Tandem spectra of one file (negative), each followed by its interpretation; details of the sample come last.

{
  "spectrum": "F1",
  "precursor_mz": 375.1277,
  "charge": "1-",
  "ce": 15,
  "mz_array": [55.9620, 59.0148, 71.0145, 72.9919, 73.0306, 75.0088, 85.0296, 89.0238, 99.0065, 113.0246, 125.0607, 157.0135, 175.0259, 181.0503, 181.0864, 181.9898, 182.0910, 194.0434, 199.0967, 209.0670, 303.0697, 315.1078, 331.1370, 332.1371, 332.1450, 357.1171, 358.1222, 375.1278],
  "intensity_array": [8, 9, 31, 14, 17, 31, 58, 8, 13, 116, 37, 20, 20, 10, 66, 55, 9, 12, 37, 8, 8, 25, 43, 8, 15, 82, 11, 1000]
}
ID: The ion is C16H23O10-. Elutes at 2.1 min.

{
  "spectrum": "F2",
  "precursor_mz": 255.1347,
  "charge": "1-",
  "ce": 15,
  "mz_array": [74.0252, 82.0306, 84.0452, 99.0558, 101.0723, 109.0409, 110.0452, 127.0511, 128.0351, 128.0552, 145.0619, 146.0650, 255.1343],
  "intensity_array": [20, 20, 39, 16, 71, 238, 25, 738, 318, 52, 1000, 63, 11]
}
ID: Likely formula C12H20N2O4 ([M-H]-, ion C12H19N2O4-). Class: Carboxylic acids and derivatives. Elutes at 3.1 min.
Ranked candidates for C12H20N2O4 [M-H]-: 5-amino-2-(hept-3-enoylamino)-5-oxopentanoic acid, CCCC=CCC(=O)NC(CCC(N)=O)C(=O)O (in silico) 0.14; N(2)-[(2E)-3-methylhex-2-enoyl]-glutamine, CCCC(C)=CC(=O)NC(CCC(N)=O)C(=O)O 0.11; something else 0.75

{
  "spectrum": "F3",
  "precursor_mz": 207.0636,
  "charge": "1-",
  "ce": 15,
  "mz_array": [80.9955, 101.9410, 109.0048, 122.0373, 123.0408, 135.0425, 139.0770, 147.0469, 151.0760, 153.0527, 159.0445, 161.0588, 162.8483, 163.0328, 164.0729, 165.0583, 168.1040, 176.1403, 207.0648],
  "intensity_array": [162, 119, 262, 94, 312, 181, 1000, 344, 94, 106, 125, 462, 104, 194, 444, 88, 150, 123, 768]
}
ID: The ion is C9H12NaO4-. Another ion of the same compound would help confirm this. Elutes at 3.2 min.

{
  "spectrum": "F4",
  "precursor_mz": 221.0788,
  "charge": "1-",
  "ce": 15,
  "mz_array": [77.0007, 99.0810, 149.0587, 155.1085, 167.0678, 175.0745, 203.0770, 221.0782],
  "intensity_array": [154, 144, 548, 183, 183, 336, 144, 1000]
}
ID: The ion is C10H14NaO4-. Another ion of the same compound would help confirm this. Elutes at 5.5 min.

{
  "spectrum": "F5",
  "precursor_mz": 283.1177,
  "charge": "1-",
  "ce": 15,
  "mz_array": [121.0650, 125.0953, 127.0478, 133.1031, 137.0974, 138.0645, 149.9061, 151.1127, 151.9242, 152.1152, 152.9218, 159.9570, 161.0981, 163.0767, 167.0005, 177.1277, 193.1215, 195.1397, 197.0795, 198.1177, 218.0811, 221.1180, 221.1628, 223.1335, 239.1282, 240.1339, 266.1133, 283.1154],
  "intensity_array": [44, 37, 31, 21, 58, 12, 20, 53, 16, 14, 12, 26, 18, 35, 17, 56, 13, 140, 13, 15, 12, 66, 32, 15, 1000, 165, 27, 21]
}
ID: Likely formula C14H20O6 ([M-H]-, ion C14H19O6-). Elutes at 5.9 min.
Ranked candidates for C14H20O6 [M-H]-: Cc1c(CCCC(C)O)oc(CCC(=O)O)c1C(=O)O 0.18; CC1OC1C1(C(=O)O)CCCCC1(C(=O)O)C1OC1C 0.05; something else 0.77

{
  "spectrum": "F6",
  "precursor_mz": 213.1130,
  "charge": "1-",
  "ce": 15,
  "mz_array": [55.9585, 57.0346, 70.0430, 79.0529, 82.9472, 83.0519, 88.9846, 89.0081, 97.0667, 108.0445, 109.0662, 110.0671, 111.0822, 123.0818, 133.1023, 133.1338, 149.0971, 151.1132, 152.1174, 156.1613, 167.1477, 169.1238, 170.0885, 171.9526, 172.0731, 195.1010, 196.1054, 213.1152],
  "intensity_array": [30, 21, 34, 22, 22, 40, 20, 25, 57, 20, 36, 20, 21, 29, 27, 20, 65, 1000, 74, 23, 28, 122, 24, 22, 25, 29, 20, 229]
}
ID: Peaks explained: 169.1238 C10H17O2-, 151.1132 C10H15O-, 149.0971 C10H13O-. Likely formula C11H18O4 ([M-H]-, ion C11H17O4-). Elutes at 6.3 min.

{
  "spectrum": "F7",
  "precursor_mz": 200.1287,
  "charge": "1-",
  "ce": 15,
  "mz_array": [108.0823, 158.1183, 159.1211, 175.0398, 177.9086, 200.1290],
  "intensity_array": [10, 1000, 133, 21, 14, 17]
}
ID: Likely formula C10H19NO3 ([M-H]-, ion C10H18NO3-). Class: Carboxylic acids and derivatives. Elutes at 6.5 min.
Ranked candidates for C10H19NO3 [M-H]-: N-Acetylaminooctanoic acid, CCCCCCC(NC(C)=O)C(=O)O 0.15; 2-acetamido-6-methylheptanoic acid, CC(=O)NC(CCCC(C)C)C(=O)O 0.03; something else 0.82

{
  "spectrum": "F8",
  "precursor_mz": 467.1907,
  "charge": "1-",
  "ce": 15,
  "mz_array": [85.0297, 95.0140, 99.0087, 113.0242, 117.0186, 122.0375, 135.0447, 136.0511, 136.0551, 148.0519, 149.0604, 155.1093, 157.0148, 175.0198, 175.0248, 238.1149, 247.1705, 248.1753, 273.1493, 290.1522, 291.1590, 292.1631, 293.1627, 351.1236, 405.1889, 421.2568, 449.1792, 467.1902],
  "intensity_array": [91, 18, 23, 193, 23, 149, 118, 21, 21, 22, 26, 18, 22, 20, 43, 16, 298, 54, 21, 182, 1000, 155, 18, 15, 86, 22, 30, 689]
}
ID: Fragments: 291.1590 C17H23O4-, 247.1705 C16H23O2-, 113.0242 C5H5O3-. Likely formula C23H32O10 ([M-H]-, ion C23H31O10-). Elutes at 6.7 min.

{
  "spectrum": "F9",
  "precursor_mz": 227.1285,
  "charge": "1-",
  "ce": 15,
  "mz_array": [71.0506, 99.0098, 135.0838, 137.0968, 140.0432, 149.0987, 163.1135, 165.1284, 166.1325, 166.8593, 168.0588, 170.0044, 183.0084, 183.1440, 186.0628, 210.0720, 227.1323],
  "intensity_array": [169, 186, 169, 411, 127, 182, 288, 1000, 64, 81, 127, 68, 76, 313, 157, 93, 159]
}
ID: Likely formula C12H20O4 ([M-H]-, ion C12H19O4-). Elutes at 6.8 min.

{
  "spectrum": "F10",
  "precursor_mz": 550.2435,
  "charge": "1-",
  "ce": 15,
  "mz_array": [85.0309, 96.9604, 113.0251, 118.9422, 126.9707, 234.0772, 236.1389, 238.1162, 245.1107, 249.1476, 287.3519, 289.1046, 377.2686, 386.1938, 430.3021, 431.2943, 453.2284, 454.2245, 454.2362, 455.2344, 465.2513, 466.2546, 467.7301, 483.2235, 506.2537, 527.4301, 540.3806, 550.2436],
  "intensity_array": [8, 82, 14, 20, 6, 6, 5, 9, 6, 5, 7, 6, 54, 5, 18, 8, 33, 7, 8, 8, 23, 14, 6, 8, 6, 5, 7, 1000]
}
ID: Likely formula C26H43NO8S ([M+Na-2H]-, ion C26H41NNaO8S-). Class: Steroids and steroid derivatives. Another ion of the same compound would help confirm this. Elutes at 7.1 min.

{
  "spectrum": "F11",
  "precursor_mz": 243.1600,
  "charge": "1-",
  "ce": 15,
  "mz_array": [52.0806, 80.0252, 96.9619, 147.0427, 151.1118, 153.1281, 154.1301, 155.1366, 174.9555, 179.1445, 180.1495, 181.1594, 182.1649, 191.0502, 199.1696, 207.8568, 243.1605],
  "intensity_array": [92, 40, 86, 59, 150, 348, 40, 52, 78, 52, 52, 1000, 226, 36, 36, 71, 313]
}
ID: Fragment formulas: 181.1594 C12H21O-, 179.1445 C12H19O-, 153.1281 C10H17O-, 151.1118 C10H15O-. Likely formula C13H24O4 ([M-H]-, ion C13H23O4-). Class: Fatty Acyls. Elutes at 7.5 min.
Ranked candidates for C13H24O4 [M-H]-: Brassylic acid, O=C(O)CCCCCCCCCCCC(=O)O 0.12; something else 0.88

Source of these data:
Mass spectrometer: Waters SYNAPT G2-S
